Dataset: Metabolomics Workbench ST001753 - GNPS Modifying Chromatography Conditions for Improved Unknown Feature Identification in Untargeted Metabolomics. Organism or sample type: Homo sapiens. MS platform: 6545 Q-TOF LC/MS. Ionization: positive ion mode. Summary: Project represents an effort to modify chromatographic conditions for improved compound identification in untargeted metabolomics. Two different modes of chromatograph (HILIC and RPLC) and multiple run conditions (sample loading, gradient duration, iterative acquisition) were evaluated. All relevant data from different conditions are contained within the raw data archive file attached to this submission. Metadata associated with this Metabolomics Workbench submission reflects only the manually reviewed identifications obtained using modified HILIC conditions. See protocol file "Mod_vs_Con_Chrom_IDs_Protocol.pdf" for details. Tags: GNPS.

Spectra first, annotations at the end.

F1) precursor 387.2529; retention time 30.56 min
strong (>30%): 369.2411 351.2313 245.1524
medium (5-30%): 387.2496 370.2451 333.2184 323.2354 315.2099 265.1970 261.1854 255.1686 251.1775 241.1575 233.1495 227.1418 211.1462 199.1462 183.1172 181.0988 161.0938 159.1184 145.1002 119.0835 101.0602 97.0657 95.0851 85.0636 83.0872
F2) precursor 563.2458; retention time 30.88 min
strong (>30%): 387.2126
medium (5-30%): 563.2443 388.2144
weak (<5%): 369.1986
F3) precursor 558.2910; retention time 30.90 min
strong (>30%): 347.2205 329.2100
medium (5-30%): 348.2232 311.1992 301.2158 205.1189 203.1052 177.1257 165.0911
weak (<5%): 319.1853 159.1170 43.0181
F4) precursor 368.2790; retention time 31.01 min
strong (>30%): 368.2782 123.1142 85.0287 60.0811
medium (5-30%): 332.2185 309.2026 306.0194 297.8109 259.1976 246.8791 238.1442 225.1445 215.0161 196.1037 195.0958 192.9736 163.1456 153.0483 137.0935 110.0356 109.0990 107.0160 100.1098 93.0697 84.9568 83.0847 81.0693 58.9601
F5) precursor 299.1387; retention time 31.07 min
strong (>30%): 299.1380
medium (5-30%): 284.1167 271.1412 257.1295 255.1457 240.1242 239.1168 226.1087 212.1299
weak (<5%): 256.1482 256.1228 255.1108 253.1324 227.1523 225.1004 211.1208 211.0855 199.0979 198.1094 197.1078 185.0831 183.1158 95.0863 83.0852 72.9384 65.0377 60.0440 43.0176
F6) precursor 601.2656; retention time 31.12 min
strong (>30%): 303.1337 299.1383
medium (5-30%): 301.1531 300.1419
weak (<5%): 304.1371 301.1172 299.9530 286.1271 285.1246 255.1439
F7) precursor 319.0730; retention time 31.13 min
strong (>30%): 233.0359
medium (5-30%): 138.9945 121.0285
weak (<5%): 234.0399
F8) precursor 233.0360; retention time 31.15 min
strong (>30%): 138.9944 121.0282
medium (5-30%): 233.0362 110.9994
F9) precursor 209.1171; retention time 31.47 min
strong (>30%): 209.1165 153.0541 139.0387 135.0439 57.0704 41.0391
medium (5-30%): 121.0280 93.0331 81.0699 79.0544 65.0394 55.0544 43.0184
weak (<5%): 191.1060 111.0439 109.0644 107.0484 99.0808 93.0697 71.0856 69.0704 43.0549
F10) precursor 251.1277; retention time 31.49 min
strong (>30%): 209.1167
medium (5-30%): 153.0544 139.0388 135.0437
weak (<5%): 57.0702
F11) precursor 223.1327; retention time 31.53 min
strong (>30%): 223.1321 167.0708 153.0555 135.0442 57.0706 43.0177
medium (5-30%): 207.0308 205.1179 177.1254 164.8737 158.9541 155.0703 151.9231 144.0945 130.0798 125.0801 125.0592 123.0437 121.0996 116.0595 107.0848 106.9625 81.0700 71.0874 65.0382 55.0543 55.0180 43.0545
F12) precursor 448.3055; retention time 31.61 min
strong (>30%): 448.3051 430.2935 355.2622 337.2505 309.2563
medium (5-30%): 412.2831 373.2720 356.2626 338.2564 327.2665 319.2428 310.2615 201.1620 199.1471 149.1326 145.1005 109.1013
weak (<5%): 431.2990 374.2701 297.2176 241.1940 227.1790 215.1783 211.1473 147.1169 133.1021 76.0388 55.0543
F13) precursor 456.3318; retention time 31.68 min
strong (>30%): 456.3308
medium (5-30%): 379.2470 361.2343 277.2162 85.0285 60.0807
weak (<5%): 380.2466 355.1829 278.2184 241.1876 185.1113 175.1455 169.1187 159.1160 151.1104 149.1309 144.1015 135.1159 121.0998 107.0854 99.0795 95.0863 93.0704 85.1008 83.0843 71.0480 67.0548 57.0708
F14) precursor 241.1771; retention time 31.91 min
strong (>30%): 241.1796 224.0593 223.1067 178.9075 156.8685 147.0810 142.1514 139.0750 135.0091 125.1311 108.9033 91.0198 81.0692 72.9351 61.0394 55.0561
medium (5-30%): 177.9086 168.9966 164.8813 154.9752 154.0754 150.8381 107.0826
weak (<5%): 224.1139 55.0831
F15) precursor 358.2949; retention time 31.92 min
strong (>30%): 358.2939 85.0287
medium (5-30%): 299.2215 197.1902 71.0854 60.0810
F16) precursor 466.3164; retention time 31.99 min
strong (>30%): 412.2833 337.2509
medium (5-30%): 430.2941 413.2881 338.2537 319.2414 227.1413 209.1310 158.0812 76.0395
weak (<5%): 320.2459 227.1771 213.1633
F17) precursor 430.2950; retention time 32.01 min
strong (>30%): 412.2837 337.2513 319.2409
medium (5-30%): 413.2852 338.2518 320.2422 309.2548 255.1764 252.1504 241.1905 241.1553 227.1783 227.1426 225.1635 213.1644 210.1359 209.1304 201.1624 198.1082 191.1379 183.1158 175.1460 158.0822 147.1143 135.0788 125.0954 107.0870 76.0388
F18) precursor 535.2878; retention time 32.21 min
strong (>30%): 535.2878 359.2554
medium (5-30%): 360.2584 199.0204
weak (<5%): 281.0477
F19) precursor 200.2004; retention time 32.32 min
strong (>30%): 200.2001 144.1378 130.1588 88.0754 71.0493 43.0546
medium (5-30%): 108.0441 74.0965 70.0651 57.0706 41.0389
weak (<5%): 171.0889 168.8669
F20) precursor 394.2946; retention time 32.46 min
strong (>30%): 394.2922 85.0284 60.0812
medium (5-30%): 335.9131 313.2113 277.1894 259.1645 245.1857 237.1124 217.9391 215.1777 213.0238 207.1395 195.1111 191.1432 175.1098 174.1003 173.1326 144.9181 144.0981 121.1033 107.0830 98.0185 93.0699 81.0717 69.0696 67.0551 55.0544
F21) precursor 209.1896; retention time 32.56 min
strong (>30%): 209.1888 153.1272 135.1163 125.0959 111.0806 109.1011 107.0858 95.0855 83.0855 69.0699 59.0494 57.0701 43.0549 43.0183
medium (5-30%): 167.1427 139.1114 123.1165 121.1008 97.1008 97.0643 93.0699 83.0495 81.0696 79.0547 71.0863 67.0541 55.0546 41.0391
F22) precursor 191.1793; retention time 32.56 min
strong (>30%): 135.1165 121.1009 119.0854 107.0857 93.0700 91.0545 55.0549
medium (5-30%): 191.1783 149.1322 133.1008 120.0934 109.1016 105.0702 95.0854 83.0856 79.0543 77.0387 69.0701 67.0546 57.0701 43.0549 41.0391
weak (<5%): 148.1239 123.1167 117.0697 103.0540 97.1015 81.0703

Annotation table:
F1 (387.2529): Ion formula C24H35O4+; adduct and structure open. Class: Steroids and steroid derivatives.
Annotated peaks: m/z 387.2496 C24H35O4+ precursor; m/z 369.2411 C24H33O3+ loss of H2O; m/z 351.2313 C24H31O2+ loss of 2 H2O; m/z 333.2184 C24H29O+ loss of 3 H2O; m/z 323.2354 C23H31O+ loss of CH2O2 + H2O; m/z 315.2099 C24H27+ loss of H8O4; m/z 261.1854 C17H25O2+ loss of C7H10O2; m/z 251.1775 C19H23+ loss of C5H12O4; m/z 245.1524 C16H21O2+ loss of C8H14O2; m/z 241.1575 C17H21O+ loss of C7H14O3; m/z 227.1418 C16H19O+ loss of C8H16O3; m/z 211.1462 C16H19+ loss of C8H16O4; m/z 183.1172 C14H15+; m/z 145.1002 C11H13+; m/z 101.0602 C5H9O2+; m/z 97.0657 C6H9O+; m/z 95.0851 C7H11+; m/z 85.0636 C5H9O+
Candidates, with the chance of each: 12alpha-hydroxy-3-oxochola-4,6-dien-24-oate, CC(CCC(=O)O)C1CCC2C3C=CC4=CC(=O)CCC4(C)C3CC(O)C12C as [M+H]+ (46%); 7alpha,12alpha-dihydroxy-3-oxochol-4-en-24-oate, CC(CCC(=O)O)C1CCC2C3C(O)CC4=CC(=O)CCC4(C)C3CC(O)C12C as [M+H-H2O]+ (4%); something else (50%)
F2 (563.2458): Likely formula C27H40O11 ([M+Na]+, ion C27H40NaO11+).
Annotated peaks: m/z 563.2443 C27H40NaO11+ precursor; m/z 387.2126 C21H32NaO5+ loss of C6H8O6
Candidates for C27H40O11 [M+Na]+, with the chance of each: CC12CCC(OC3OC(C(=O)O)C(O)C(O)C3O)CC1CCC1C2C(=O)CC2(C)C1CCC2(O)C(=O)CO (14%); something else (86%)
F3 (558.2910): Likely formula C27H40O11 ([M+NH4]+, ion C27H44NO11+).
Annotated peaks: m/z 347.2205 C21H31O4+; m/z 329.2100 C21H29O3+; m/z 301.2158 C20H29O2+; m/z 203.1052 C13H15O2+; m/z 165.0911 C10H13O2+
F4 (368.2790): Level 3: CAR 14:2 | C21H37NO4 | [M+H]+.
Annotated peaks: m/z 368.2782 C21H38NO4+ precursor; m/z 238.1442 C13H20NO3+ loss of C8H18O; m/z 93.0697 C7H9+; m/z 85.0287 C4H5O2+; m/z 83.0847 C6H11+; m/z 81.0693 C6H9+; m/z 60.0811 C3H10N+
F5 (299.1387): Ion formula C17H19N2O3+; adduct and structure open. (p = 0.98).
Annotated peaks: m/z 299.1380 C17H19N2O3+ precursor; m/z 257.1295 C15H17N2O2+ loss of C2H2O; m/z 255.1108 C15H15N2O2+ loss of C2H4O; m/z 253.1324 C16H17N2O+ loss of CH2O2; m/z 239.1168 C15H15N2O+ loss of C2H4O2; m/z 227.1523 C15H19N2+ loss of C2O3; m/z 225.1004 C14H13N2O+ loss of C3H6O2; m/z 211.0855 C13H11N2O+ loss of C4H8O2; m/z 197.1078 C13H13N2+ loss of C4H6O3; m/z 183.1158 C14H15+ loss of C3H4N2O3; m/z 95.0863 C7H11+; m/z 83.0852 C6H11+; m/z 65.0377 C5H5+; m/z 60.0440 C2H6NO+; m/z 43.0176 C2H3O+
F6 (601.2656): Ion formula C33H37N4O7+; adduct and structure open. Class: Tetrapyrroles and derivatives.
Annotated peaks: m/z 303.1337 C16H19N2O4+; m/z 301.1531 C17H21N2O3+; m/z 301.1172 C16H17N2O4+; m/z 299.1383 C17H19N2O3+; m/z 286.1271 C13H20NO6+
F7 (319.0730): [M+H]+ of C17H15ClO4: Fenofibric acid, CC(C)(Oc1ccc(C(=O)c2ccc(Cl)cc2)cc1)C(=O)O. Class: Benzene and substituted derivatives. (p = 0.97).
Annotated peaks: m/z 233.0359 C13H10ClO2+ (piece *Oc1ccc(C(=O)c2ccc(Cl)cc2)cc1); m/z 138.9945 C7H4ClO+ (piece *C(=O)c1ccc(Cl)cc1); m/z 121.0285 C7H5O2+ loss of C10H11ClO2
Candidates for C17H15ClO4 [M+H]+, with the chance of each: Fenofibric acid, CC(C)(Oc1ccc(C(=O)c2ccc(Cl)cc2)cc1)C(=O)O (97%); something else (3%)
F8 (233.0360): Likely formula C13H9ClO2 ([M+H]+, ion C13H10ClO2+). Class: Benzene and substituted derivatives.
Annotated peaks: m/z 233.0362 C13H10ClO2+ precursor; m/z 138.9944 C7H4ClO+ loss of C6H6O; m/z 121.0282 C7H5O2+ loss of C6H5Cl; m/z 110.9994 C6H4Cl+ loss of C7H6O2
Candidates for C13H9ClO2 [M+H]+, with the chance of each: 4-Chloro-4'-hydroxybenzophenone, O=C(c1ccc(O)cc1)c1ccc(Cl)cc1 (7%); (4-chlorophenyl)-(2-hydroxyphenyl)methanone, O=C(c1ccc(Cl)cc1)c1ccccc1O (4%); something else (89%)
F9 (209.1171): Ion formula C12H17O3+; adduct and structure open. (p = 0.99) Co-elutes with F10, which gives this ion as a fragment: possibly formed in the source.
Annotated peaks: m/z 209.1165 C12H17O3+ precursor; m/z 153.0541 C8H9O3+ loss of C4H8; m/z 139.0387 C7H7O3+ loss of C5H10; m/z 135.0439 C8H7O2+ loss of C4H10O; m/z 121.0280 C7H5O2+ loss of C5H12O; m/z 99.0808 C6H11O+ loss of C6H6O2; m/z 93.0697 C7H9+ loss of C5H8O3; m/z 93.0331 C6H5O+ loss of C6H12O2; m/z 81.0699 C6H9+ loss of C6H8O3; m/z 79.0544 C6H7+ loss of C6H10O3; m/z 69.0704 C5H9+ loss of C7H8O3; m/z 65.0394 C5H5+ loss of C7H12O3; m/z 57.0704 C4H9+ loss of C8H8O3; m/z 55.0544 C4H7+ loss of C8H10O3; m/z 43.0184 C2H3O+ loss of C10H14O2; m/z 41.0391 C3H5+ loss of C9H12O3
F10 (251.1277): Likely formula C14H18O4 ([M+H]+, ion C14H19O4+). (p = 0.78).
Annotated peaks: m/z 209.1167 C12H17O3+ loss of C2H2O; m/z 153.0544 C8H9O3+ loss of C6H10O; m/z 139.0388 C7H7O3+ loss of C7H12O; m/z 135.0437 C8H7O2+ loss of C6H12O2; m/z 57.0702 C4H9+ loss of C10H10O4
F11 (223.1327): Ion formula C13H19O3+; adduct and structure open.
Annotated peaks: m/z 223.1321 C13H19O3+ precursor; m/z 167.0708 C9H11O3+ loss of C4H8; m/z 155.0703 C8H11O3+ loss of C5H8; m/z 153.0555 C8H9O3+ loss of C5H10; m/z 135.0442 C8H7O2+ loss of C5H12O; m/z 125.0592 C7H9O2+ loss of C6H10O; m/z 123.0437 C7H7O2+ loss of C6H12O; m/z 107.0848 C8H11+ loss of C5H8O3; m/z 81.0700 C6H9+ loss of C7H10O3; m/z 65.0382 C5H5+ loss of C8H14O3; m/z 57.0706 C4H9+ loss of C9H10O3; m/z 55.0543 C4H7+ loss of C9H12O3; m/z 55.0180 C3H3O+ loss of C10H16O2; m/z 43.0545 C3H7+ loss of C10H12O3; m/z 43.0177 C2H3O+ loss of C11H16O2
F12 (448.3055): Ion formula C26H42NO5+; adduct and structure open. Class: Steroids and steroid derivatives.
Annotated peaks: m/z 448.3051 C26H42NO5+ precursor; m/z 430.2935 C26H40NO4+ loss of H2O; m/z 412.2831 C26H38NO3+ loss of 2 H2O; m/z 374.2701 C23H36NO3+ loss of C3H6O2; m/z 373.2720 C24H37O3+ loss of C2H5NO2; m/z 355.2622 C24H35O2+ loss of C2H7NO3; m/z 337.2505 C24H33O+ loss of C2H9NO4; m/z 327.2665 C23H35O+ loss of C3H7NO4; m/z 319.2428 C24H31+ loss of C2H11NO5; m/z 309.2563 C23H33+ loss of C3H9NO5; m/z 241.1940 C18H25+; m/z 227.1790 C17H23+; m/z 215.1783 C16H23+; m/z 201.1620 C15H21+; m/z 199.1471 C15H19+; m/z 149.1326 C11H17+; m/z 147.1169 C11H15+; m/z 145.1005 C11H13+; m/z 133.1021 C10H13+; m/z 109.1013 C8H13+; m/z 55.0543 C4H7+
F13 (456.3318): Fragments are those of a acylcarnitine. Mass fits CAR 18:2;O2, C25H45NO6, as [M+H]+.
Annotated peaks: m/z 456.3308 C25H46NO6+ precursor; m/z 379.2470 C22H35O5+ loss of C3H11NO; m/z 361.2343 C22H33O4+ loss of C3H13NO2; m/z 277.2162 C18H29O2+ loss of C7H17NO4; m/z 159.1160 C12H15+; m/z 151.1104 C10H15O+; m/z 144.1015 C7H14NO2+; m/z 135.1159 C10H15+; m/z 121.0998 C9H13+; m/z 107.0854 C8H11+; m/z 99.0795 C6H11O+; m/z 95.0863 C7H11+; m/z 93.0704 C7H9+; m/z 85.1008 C6H13+; m/z 85.0285 C4H5O2+; m/z 83.0843 C6H11+; m/z 71.0480 C4H7O+; m/z 67.0548 C5H7+; m/z 60.0807 C3H10N+; m/z 57.0708 C4H9+
F14 (241.1771): Unassigned.
F15 (358.2949): [M+H]+ of CAR 13:0, C20H39NO4 (rule-based lipid annotation).
Annotated peaks: m/z 358.2939 C20H40NO4+ precursor; m/z 299.2215 C17H31O4+ loss of C3H9N; m/z 197.1902 C13H25O+ loss of C7H15NO3; m/z 85.0287 C4H5O2+; m/z 71.0854 C5H11+; m/z 60.0810 C3H10N+
F16 (466.3164): C26H43NO6, seen as [M+H]+. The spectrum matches glycocholic acid, CC(CCC(=O)NCC(=O)O)C1CCC2C3C(O)CC4CC(O)CCC4(C)C3CC(O)C12C (MSI level 2). Compound class: Lipids and lipid-like molecules / Steroids and steroid derivatives.
Annotated peaks: m/z 430.2941 C26H40NO4+ loss of 2 H2O; m/z 412.2833 C26H38NO3+ loss of 3 H2O; m/z 337.2509 C24H33O+ loss of C2H11NO5; m/z 319.2414 C24H31+ loss of C2H13NO6; m/z 227.1413 C16H19O+; m/z 213.1633 C16H21+; m/z 209.1310 C16H17+; m/z 158.0812 C7H12NO3+ (piece *C(C)CCC(=O)NCC(=O)O); m/z 76.0395 C2H6NO2+
F17 (430.2950): Ion formula C26H40NO4+; adduct and structure open. Class: Steroids and steroid derivatives.
Annotated peaks: m/z 412.2837 C26H38NO3+ loss of H2O; m/z 337.2513 C24H33O+ loss of C2H7NO3; m/z 319.2409 C24H31+ loss of C2H9NO4; m/z 309.2548 C23H33+ loss of C3H7NO4; m/z 227.1783 C17H23+; m/z 227.1426 C16H19O+; m/z 225.1635 C17H21+; m/z 213.1644 C16H21+; m/z 201.1624 C15H21+; m/z 183.1158 C14H15+; m/z 158.0822 C7H12NO3+; m/z 125.0954 C8H13O+; m/z 76.0388 C2H6NO2+
F18 (535.2878): Likely formula C27H44O9 ([M+Na]+, ion C27H44NaO9+). Class: Steroids and steroid derivatives. (p = 0.96).
Annotated peaks: m/z 535.2878 C27H44NaO9+ precursor; m/z 359.2554 C21H36NaO3+ loss of C6H8O6; m/z 199.0204 C6H8NaO6+
Candidates for C27H44O9 [M+Na]+, with the chance of each: Pregnanetriol 3a-O-b-glucuronide, CC(O)C1(O)CCC2C3CCC4CC(OC5OC(C(=O)O)C(O)C(O)C5O)CCC4(C)C3CCC21C (9%); CC(O)C1CCC2C3CC(O)C4CC(OC5OC(C(=O)O)C(O)C(O)C5O)CCC4(C)C3CCC12C (4%); something else (87%)
F19 (200.2004): Likely formula C12H25NO ([M+H]+, ion C12H26NO+).
Annotated peaks: m/z 200.2001 C12H26NO+ precursor; m/z 144.1378 C8H18NO+ loss of C4H8; m/z 130.1588 C8H20N+ loss of C4H6O; m/z 88.0754 C4H10NO+ loss of C8H16; m/z 74.0965 C4H12N+ loss of C8H14O; m/z 71.0493 C4H7O+ loss of C8H19N; m/z 70.0651 C4H8N+ loss of C8H18O; m/z 57.0706 C4H9+ loss of C8H17NO; m/z 43.0546 C3H7+ loss of C9H19NO; m/z 41.0389 C3H5+ loss of C9H21NO
Candidates for C12H25NO [M+H]+, with the chance of each: N,N-dibutylbutanamide, CCCCN(CCCC)C(=O)CCC (47%); something else (53%)
F20 (394.2946): Ion formula C23H40NO4+; adduct and structure open. Class: Fatty Acyls. (p = 0.94).
Annotated peaks: m/z 394.2922 C23H40NO4+ precursor; m/z 237.1124 C13H17O4+ loss of C10H23N; m/z 215.1777 C16H23+ loss of C7H17NO4; m/z 191.1432 C13H19O+; m/z 173.1326 C13H17+; m/z 93.0699 C7H9+; m/z 85.0284 C4H5O2+; m/z 69.0696 C5H9+; m/z 67.0551 C5H7+; m/z 60.0812 C3H10N+; m/z 55.0544 C4H7+
F21 (209.1896): Ion formula C14H25O+; adduct and structure open. (p = 1.00).
Annotated peaks: m/z 209.1888 C14H25O+ precursor; m/z 167.1427 C11H19O+ loss of C3H6; m/z 153.1272 C10H17O+ loss of C4H8; m/z 139.1114 C9H15O+ loss of C5H10; m/z 135.1163 C10H15+ loss of C4H10O; m/z 125.0959 C8H13O+ loss of C6H12; m/z 123.1165 C9H15+ loss of C5H10O; m/z 121.1008 C9H13+ loss of C5H12O; m/z 111.0806 C7H11O+ loss of C7H14; m/z 109.1011 C8H13+ loss of C6H12O; m/z 107.0858 C8H11+ loss of C6H14O; m/z 97.1008 C7H13+ loss of C7H12O; m/z 97.0643 C6H9O+ loss of C8H16; m/z 95.0855 C7H11+ loss of C7H14O; m/z 93.0699 C7H9+ loss of C7H16O; m/z 83.0855 C6H11+ loss of C8H14O; m/z 83.0495 C5H7O+ loss of C9H18; m/z 81.0696 C6H9+ loss of C8H16O; m/z 79.0547 C6H7+ loss of C8H18O; m/z 71.0863 C5H11+ loss of C9H14O; m/z 69.0699 C5H9+ loss of C9H16O; m/z 67.0541 C5H7+ loss of C9H18O; m/z 59.0494 C3H7O+ loss of C11H18; m/z 57.0701 C4H9+ loss of C10H16O; m/z 55.0546 C4H7+ loss of C10H18O; m/z 43.0549 C3H7+ loss of C11H18O; m/z 43.0183 C2H3O+ loss of C12H22; m/z 41.0391 C3H5+ loss of C11H20O
F22 (191.1793): Ion formula C14H23+; adduct and structure open.
Annotated peaks: m/z 191.1783 C14H23+ precursor; m/z 149.1322 C11H17+ loss of C3H6; m/z 135.1165 C10H15+ loss of C4H8; m/z 133.1008 C10H13+ loss of C4H10; m/z 121.1009 C9H13+ loss of C5H10; m/z 119.0854 C9H11+ loss of C5H12; m/z 109.1016 C8H13+ loss of C6H10; m/z 107.0857 C8H11+ loss of C6H12; m/z 105.0702 C8H9+ loss of C6H14; m/z 97.1015 C7H13+ loss of C7H10; m/z 95.0854 C7H11+ loss of C7H12; m/z 93.0700 C7H9+ loss of C7H14; m/z 91.0545 C7H7+ loss of C7H16; m/z 83.0856 C6H11+ loss of C8H12; m/z 81.0703 C6H9+ loss of C8H14; m/z 79.0543 C6H7+ loss of C8H16; m/z 77.0387 C6H5+ loss of C8H18; m/z 69.0701 C5H9+ loss of C9H14; m/z 67.0546 C5H7+ loss of C9H16; m/z 57.0701 C4H9+ loss of C10H14; m/z 55.0549 C4H7+ loss of C10H16; m/z 43.0549 C3H7+ loss of C11H16; m/z 41.0391 C3H5+ loss of C11H18
